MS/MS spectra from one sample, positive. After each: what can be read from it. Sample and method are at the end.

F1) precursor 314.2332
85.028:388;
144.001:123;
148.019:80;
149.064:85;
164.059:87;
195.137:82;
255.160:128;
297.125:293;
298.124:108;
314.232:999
Lipid: CAR 10:1 (C17H31NO4, [M+H]+). Retention 360 s.
Assigned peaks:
- 85.028 C4H5O2+
- 195.137 C12H19O2+
- 255.160 C14H23O4+ (C3H9N lost)
- 314.232 C17H32NO4+ (precursor)

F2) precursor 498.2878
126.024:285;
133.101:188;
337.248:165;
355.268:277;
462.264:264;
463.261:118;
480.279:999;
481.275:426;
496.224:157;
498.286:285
Ion formula C26H44NO6S+; adduct and structure open. Class: Steroids and steroid derivatives. Retention 363 s.
Assigned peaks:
- 133.101 C10H13+
- 337.248 C24H33O+
- 355.268 C21H39O2S+
- 462.264 C26H40NO4S+ (2 H2O lost)
- 480.279 C26H42NO5S+ (H2O lost)
- 498.286 C26H44NO6S+ (precursor)

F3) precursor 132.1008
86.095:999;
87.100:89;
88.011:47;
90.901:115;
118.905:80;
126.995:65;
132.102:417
Ion C6H14NO2+, likely [M+H]+ of C6H13NO2; structure open. Retention 377 s.
Assigned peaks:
- 86.095 C5H12N+ (CH2O2 lost)
- 132.102 C6H14NO2+ (precursor)
Chance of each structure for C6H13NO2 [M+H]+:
- Leucine, CC(C)CC(N)C(=O)O, p=0.32
- Isoleucine, CCC(C)C(N)C(=O)O, p=0.07
- not listed, p=0.61

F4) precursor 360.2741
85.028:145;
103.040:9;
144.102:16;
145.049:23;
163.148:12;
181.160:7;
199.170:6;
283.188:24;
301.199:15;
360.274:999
CAR 12:0;O, C19H37NO5, [M+H]+; acylcarnitine by its class-specific fragments. Only the carbons, unsaturation and extra oxygens of the chain are known. Retention 379 s.
Assigned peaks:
- 85.028 C4H5O2+
- 103.040 C4H7O3+
- 144.102 C7H14NO2+
- 145.049 C6H9O4+
- 163.148 C12H19+
- 283.188 C16H27O4+ (C3H11NO lost)
- 301.199 C16H29O5+ (C3H9N lost)
- 360.274 C19H38NO5+ (precursor)

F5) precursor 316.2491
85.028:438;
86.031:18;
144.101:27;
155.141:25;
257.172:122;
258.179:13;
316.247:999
acylcarnitine; CAR 10:0; C17H33NO4; [M+H]+. The spectrum gives chain length, not branching or attachment site. Retention 379 s.
Assigned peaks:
- 85.028 C4H5O2+
- 144.101 C7H14NO2+
- 155.141 C10H19O+
- 257.172 C14H25O4+ (C3H9N lost)
- 316.247 C17H34NO4+ (precursor)

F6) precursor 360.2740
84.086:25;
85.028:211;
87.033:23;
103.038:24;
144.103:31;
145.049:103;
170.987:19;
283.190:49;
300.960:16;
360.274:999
Fragments are those of a acylcarnitine. Mass fits CAR 12:0;O, C19H37NO5, as [M+H]+. Only the carbons, unsaturation and extra oxygens of the chain are known. Retention 381 s.
Assigned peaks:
- 85.028 C4H5O2+
- 103.038 C4H7O3+
- 145.049 C6H9O4+
- 283.190 C16H27O4+ (C3H11NO lost)
- 360.274 C19H38NO5+ (precursor)

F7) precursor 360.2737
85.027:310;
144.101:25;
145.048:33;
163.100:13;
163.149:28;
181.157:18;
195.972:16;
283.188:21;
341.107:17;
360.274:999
Fragments are those of a acylcarnitine. Mass fits CAR 12:0;O, C19H37NO5, as [M+H]+. Retention 382 s.
Assigned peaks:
- 85.027 C4H5O2+
- 144.101 C7H14NO2+
- 145.048 C6H9O4+
- 181.157 C12H21O+
- 283.188 C16H27O4+ (C3H11NO lost)
- 360.274 C19H38NO5+ (precursor)

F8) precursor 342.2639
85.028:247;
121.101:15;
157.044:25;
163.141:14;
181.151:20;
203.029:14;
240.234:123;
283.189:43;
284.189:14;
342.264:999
[M+H]+ of CAR 12:1, C19H35NO4 (rule-based lipid annotation). Retention 402 s.
Assigned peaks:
- 85.028 C4H5O2+
- 121.101 C9H13+
- 283.189 C16H27O4+ (C3H9N lost)
- 342.264 C19H36NO4+ (precursor)

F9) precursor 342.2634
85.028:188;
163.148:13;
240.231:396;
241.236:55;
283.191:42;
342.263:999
Lipid: CAR 12:1 (C19H35NO4, [M+H]+). Retention 403 s.
Assigned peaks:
- 85.028 C4H5O2+
- 240.231 C15H30NO+
- 283.191 C16H27O4+ (C3H9N lost)
- 342.263 C19H36NO4+ (precursor)

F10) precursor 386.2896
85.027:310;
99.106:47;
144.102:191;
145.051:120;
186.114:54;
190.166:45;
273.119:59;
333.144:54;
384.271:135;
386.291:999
[M+H]+ of CAR 14:1;O, C21H39NO5 (rule-based lipid annotation). Retention 403 s.
Assigned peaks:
- 85.027 C4H5O2+
- 144.102 C7H14NO2+
- 386.291 C21H40NO5+ (precursor)

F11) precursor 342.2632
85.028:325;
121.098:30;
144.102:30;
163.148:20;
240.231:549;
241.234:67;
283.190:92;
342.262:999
Lipid: CAR 12:1 (C19H35NO4, [M+H]+). Retention 405 s.
Assigned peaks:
- 85.028 C4H5O2+
- 144.102 C7H14NO2+
- 240.231 C15H30NO+
- 283.190 C16H27O4+ (C3H9N lost)
- 342.262 C19H36NO4+ (precursor)

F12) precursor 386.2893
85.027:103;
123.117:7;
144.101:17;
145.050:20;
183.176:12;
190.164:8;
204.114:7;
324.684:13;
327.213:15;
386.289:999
[M+H]+ of CAR 14:1;O, C21H39NO5 (rule-based lipid annotation). Retention 410 s.
Assigned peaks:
- 85.027 C4H5O2+
- 123.117 C9H15+
- 144.101 C7H14NO2+
- 145.050 C6H9O4+
- 327.213 C18H31O5+ (C3H9N lost)
- 386.289 C21H40NO5+ (precursor)

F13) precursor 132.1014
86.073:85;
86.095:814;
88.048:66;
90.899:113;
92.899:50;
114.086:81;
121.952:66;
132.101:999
Ion C6H14NO2+, likely [M+H]+ of C6H13NO2; structure open. Retention 412 s.
Assigned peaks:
- 86.095 C5H12N+ (CH2O2 lost)
- 132.101 C6H14NO2+ (precursor)
Chance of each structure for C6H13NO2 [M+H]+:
- Leucine, CC(C)CC(N)C(=O)O, p=0.21
- Isoleucine, CCC(C)C(N)C(=O)O, p=0.05
- (2-amino-3-methylbutan-2-yl) formate, CC(C)C(C)(N)OC=O, p=0.03
- not listed, p=0.71

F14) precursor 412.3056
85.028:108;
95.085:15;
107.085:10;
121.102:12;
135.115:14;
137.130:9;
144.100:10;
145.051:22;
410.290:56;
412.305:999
Level 3: CAR 16:2;O | C23H41NO5 | [M+H]+. Retention 423 s.
Assigned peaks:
- 85.028 C4H5O2+
- 95.085 C7H11+
- 107.085 C8H11+
- 121.102 C9H13+
- 135.115 C10H15+
- 137.130 C10H17+
- 144.100 C7H14NO2+
- 412.305 C23H42NO5+ (precursor)

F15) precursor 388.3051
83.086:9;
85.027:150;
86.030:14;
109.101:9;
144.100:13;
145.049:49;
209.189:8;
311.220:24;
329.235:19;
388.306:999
[M+H]+ of CAR 14:0;O, C21H41NO5 (rule-based lipid annotation). Retention 426 s.
Assigned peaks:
- 83.086 C6H11+
- 85.027 C4H5O2+
- 109.101 C8H13+
- 144.100 C7H14NO2+
- 145.049 C6H9O4+
- 209.189 C14H25O+
- 311.220 C18H31O4+ (C3H11NO lost)
- 388.306 C21H42NO5+ (precursor)

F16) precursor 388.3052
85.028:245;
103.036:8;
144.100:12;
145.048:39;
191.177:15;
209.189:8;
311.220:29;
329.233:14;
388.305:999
[M+H]+ of CAR 14:0;O, C21H41NO5 (rule-based lipid annotation). Retention 428 s.
Assigned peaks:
- 85.028 C4H5O2+
- 144.100 C7H14NO2+
- 145.048 C6H9O4+
- 191.177 C14H23+
- 311.220 C18H31O4+ (C3H11NO lost)
- 329.233 C18H33O5+ (C3H9N lost)
- 388.305 C21H42NO5+ (precursor)

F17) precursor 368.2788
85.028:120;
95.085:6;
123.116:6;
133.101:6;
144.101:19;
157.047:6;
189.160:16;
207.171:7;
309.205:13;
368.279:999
CAR 14:2, C21H37NO4, [M+H]+; acylcarnitine by its class-specific fragments. Retention 429 s.
Assigned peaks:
- 85.028 C4H5O2+
- 95.085 C7H11+
- 123.116 C9H15+
- 133.101 C10H13+
- 144.101 C7H14NO2+
- 157.047 C7H9O4+
- 309.205 C18H29O4+ (C3H9N lost)
- 368.279 C21H38NO4+ (precursor)

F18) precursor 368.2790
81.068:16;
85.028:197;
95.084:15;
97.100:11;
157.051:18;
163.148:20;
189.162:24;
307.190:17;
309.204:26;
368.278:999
Ion formula C21H38NO4+; adduct and structure open. Class: Fatty Acyls. Retention 430 s.
Assigned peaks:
- 81.068 C6H9+
- 85.028 C4H5O2+
- 95.084 C7H11+
- 97.100 C7H13+
- 163.148 C12H19+
- 189.162 C14H21+
- 309.204 C18H29O4+ (C3H9N lost)
- 368.278 C21H38NO4+ (precursor)

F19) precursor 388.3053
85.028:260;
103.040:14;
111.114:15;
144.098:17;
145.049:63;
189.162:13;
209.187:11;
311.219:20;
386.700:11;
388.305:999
Ion formula C21H42NO5+; adduct and structure open. Retention 430 s.
Assigned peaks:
- 85.028 C4H5O2+
- 103.040 C4H7O3+
- 145.049 C6H9O4+
- 189.162 C14H21+
- 311.219 C18H31O4+ (C3H11NO lost)
- 388.305 C21H42NO5+ (precursor)

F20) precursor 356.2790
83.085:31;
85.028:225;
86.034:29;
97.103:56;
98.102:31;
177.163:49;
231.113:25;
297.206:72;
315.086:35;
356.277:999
Ion formula C20H38NO4+; adduct and structure open. Class: Fatty Acyls. Retention 431 s.
Assigned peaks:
- 83.085 C6H11+
- 85.028 C4H5O2+
- 177.163 C13H21+
- 297.206 C17H29O4+ (C3H9N lost)
- 356.277 C20H38NO4+ (precursor)

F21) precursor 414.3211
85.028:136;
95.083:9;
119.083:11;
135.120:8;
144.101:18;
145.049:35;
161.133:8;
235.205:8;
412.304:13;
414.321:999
Lipid: CAR 16:1;O (C23H43NO5, [M+H]+). Retention 444 s.
Assigned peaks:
- 85.028 C4H5O2+
- 144.101 C7H14NO2+
- 145.049 C6H9O4+
- 161.133 C12H17+
- 235.205 C16H27O+
- 414.321 C23H44NO5+ (precursor)

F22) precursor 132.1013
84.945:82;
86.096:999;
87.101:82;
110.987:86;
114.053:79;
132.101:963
Ion C6H14NO2+, likely [M+H]+ of C6H13NO2; structure open. Class: Carboxylic acids and derivatives. Retention 445 s.
Assigned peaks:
- 86.096 C5H12N+ (CH2O2 lost)
- 132.101 C6H14NO2+ (precursor)
Chance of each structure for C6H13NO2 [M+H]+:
- Leucine, CC(C)CC(N)C(=O)O, p=0.30
- not listed, p=0.70

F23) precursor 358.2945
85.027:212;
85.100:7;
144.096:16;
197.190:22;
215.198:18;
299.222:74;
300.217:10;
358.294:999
Ion formula C20H40NO4+; adduct and structure open. Class: Fatty Acyls. Retention 447 s.
Assigned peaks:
- 85.027 C4H5O2+
- 197.190 C13H25O+
- 215.198 C13H27O2+
- 299.222 C17H31O4+ (C3H9N lost)
- 300.217 C16H30NO4+ (C4H10 lost)
- 358.294 C20H40NO4+ (precursor)

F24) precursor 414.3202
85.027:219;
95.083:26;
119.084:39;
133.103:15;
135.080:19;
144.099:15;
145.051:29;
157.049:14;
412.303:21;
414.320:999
Fragments are those of a acylcarnitine. Mass fits CAR 16:1;O, C23H43NO5, as [M+H]+. The places of the oxygens and of any double bond are not determined. Retention 447 s.
Assigned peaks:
- 85.027 C4H5O2+
- 119.084 C9H11+
- 135.080 C9H11O+
- 157.049 C7H9O4+
- 414.320 C23H44NO5+ (precursor)

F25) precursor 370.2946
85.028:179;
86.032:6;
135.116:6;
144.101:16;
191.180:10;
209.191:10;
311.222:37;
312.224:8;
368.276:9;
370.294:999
CAR 14:1, C21H39NO4, [M+H]+; acylcarnitine by its class-specific fragments. Retention 448 s.
Assigned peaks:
- 85.028 C4H5O2+
- 144.101 C7H14NO2+
- 191.180 C14H23+
- 209.191 C14H25O+
- 311.222 C18H31O4+ (C3H9N lost)
- 370.294 C21H40NO4+ (precursor)

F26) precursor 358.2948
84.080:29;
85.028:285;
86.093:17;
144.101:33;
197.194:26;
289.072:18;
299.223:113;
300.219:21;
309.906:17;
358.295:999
Level 3: CAR 13:0 | C20H39NO4 | [M+H]+. Retention 448 s.
Assigned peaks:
- 84.080 C5H10N+
- 85.028 C4H5O2+
- 144.101 C7H14NO2+
- 358.295 C20H40NO4+ (precursor)

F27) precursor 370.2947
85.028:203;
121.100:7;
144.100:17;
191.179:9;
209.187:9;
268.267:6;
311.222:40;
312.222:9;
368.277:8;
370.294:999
Lipid: CAR 14:1 (C21H39NO4, [M+H]+). Retention 450 s.
Assigned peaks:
- 85.028 C4H5O2+
- 144.100 C7H14NO2+
- 191.179 C14H23+
- 209.187 C14H25O+
- 311.222 C18H31O4+ (C3H9N lost)
- 370.294 C21H40NO4+ (precursor)

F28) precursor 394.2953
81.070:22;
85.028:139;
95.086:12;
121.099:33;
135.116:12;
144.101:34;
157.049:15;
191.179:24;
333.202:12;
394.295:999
Ion formula C23H40NO4+; adduct and structure open. Class: Fatty Acyls. Retention 453 s.
Assigned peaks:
- 81.070 C6H9+
- 85.028 C4H5O2+
- 95.086 C7H11+
- 121.099 C9H13+
- 135.116 C10H15+
- 144.101 C7H14NO2+
- 157.049 C7H9O4+
- 191.179 C14H23+
- 394.295 C23H40NO4+ (precursor)

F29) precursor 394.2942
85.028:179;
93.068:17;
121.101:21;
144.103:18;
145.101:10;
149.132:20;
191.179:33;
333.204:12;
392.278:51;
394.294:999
Ion formula C23H40NO4+; adduct and structure open. Class: Fatty Acyls. Retention 454 s.
Assigned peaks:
- 85.028 C4H5O2+
- 93.068 C7H9+
- 121.101 C9H13+
- 145.101 C11H13+
- 149.132 C11H17+
- 191.179 C14H23+
- 394.294 C23H40NO4+ (precursor)

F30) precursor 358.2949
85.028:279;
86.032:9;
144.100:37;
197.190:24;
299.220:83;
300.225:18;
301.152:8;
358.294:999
Level 3: CAR 13:0 | C20H39NO4 | [M+H]+. Retention 455 s.
Assigned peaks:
- 85.028 C4H5O2+
- 144.100 C7H14NO2+
- 197.190 C13H25O+
- 299.220 C17H31O4+ (C3H9N lost)
- 358.294 C20H40NO4+ (precursor)

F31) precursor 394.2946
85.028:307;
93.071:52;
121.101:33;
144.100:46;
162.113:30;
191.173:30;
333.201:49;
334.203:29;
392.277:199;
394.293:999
Ion formula C23H40NO4+; adduct and structure open. Retention 455 s.
Assigned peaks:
- 85.028 C4H5O2+
- 121.101 C9H13+
- 144.100 C7H14NO2+
- 162.113 C7H16NO3+
- 394.293 C23H40NO4+ (precursor)

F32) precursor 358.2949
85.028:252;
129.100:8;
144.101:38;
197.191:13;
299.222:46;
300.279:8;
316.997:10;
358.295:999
CAR 13:0, C20H39NO4, [M+H]+; acylcarnitine by its class-specific fragments. Retention 456 s.
Assigned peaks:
- 85.028 C4H5O2+
- 144.101 C7H14NO2+
- 299.222 C17H31O4+ (C3H9N lost)
- 358.295 C20H40NO4+ (precursor)

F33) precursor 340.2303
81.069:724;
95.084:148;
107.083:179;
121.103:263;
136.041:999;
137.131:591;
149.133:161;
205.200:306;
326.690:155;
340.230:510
Ion formula C19H34NO2S+; adduct and structure open. Retention 456 s.
Assigned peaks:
- 81.069 C6H9+
- 95.084 C7H11+
- 136.041 C4H10NO2S+
- 137.131 C10H17+
- 340.230 C19H34NO2S+ (precursor)
Chance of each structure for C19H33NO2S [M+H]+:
- S-[(2E,6E)-farnesyl]-cysteine methyl ester, COC(=O)C(N)CSCC=C(C)CCC=C(C)CCC=C(C)C, p=0.31
- CC(C)=CCCC(C)=CCCC(C)=CCSCCC(N)C(=O)O, p=0.06
- COC(=O)C(CS)NCC=C(C)CCC=C(C)CCC=C(C)C, p=0.04
- not listed, p=0.59

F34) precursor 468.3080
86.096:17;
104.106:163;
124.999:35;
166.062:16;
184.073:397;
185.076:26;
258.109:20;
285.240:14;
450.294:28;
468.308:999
LPC 14:0, C22H46NO7P, [M+H]+; lysophosphatidylcholine by its class-specific fragments. Retention 459 s.
Assigned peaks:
- 86.096 C5H12N+
- 104.106 C5H14NO+
- 124.999 C2H6O4P+
- 166.062 C5H13NO3P+
- 184.073 C5H15NO4P+
- 258.109 C8H21NO6P+
- 450.294 C22H45NO6P+ (H2O lost)
- 468.308 C22H47NO7P+ (precursor)

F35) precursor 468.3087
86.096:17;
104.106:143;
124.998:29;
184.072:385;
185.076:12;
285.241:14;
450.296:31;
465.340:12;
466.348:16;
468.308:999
Fragments are those of a lysophosphatidylcholine. Mass fits LPC 14:0, C22H46NO7P, as [M+H]+. Retention 461 s.
Assigned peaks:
- 86.096 C5H12N+
- 104.106 C5H14NO+
- 124.998 C2H6O4P+
- 184.072 C5H15NO4P+
- 450.296 C22H45NO6P+ (H2O lost)
- 468.308 C22H47NO7P+ (precursor)

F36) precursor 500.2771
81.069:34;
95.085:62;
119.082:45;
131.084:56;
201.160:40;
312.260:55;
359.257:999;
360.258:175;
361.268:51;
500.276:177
Lipid: LPE 20:5 (C25H42NO7P, [M+H]+). Retention 461 s.
Assigned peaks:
- 95.085 C7H11+
- 131.084 C10H11+
- 359.257 C23H35O3+
- 500.276 C25H43NO7P+ (precursor)

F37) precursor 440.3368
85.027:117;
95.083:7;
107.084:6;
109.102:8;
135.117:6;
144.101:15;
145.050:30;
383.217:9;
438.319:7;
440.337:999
CAR 18:2;O, C25H45NO5, [M+H]+; acylcarnitine by its class-specific fragments. Retention 462 s.
Assigned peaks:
- 85.027 C4H5O2+
- 107.084 C8H11+
- 109.102 C8H13+
- 135.117 C10H15+
- 144.101 C7H14NO2+
- 145.050 C6H9O4+
- 440.337 C25H46NO5+ (precursor)

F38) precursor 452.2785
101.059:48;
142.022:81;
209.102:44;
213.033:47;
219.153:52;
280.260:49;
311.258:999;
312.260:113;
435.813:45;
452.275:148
LPE 16:1, C21H42NO7P, [M+H]+; lysophosphatidylethanolamine by its class-specific fragments. Retention 464 s.
Assigned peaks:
- 101.059 C5H9O2+
- 280.260 C18H34NO+
- 311.258 C19H35O3+
- 452.275 C21H43NO7P+ (precursor)

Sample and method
Species: Mus musculus
Mass spectrometer: maXis
Run details: health: autism spectrum disorder model
Dataset: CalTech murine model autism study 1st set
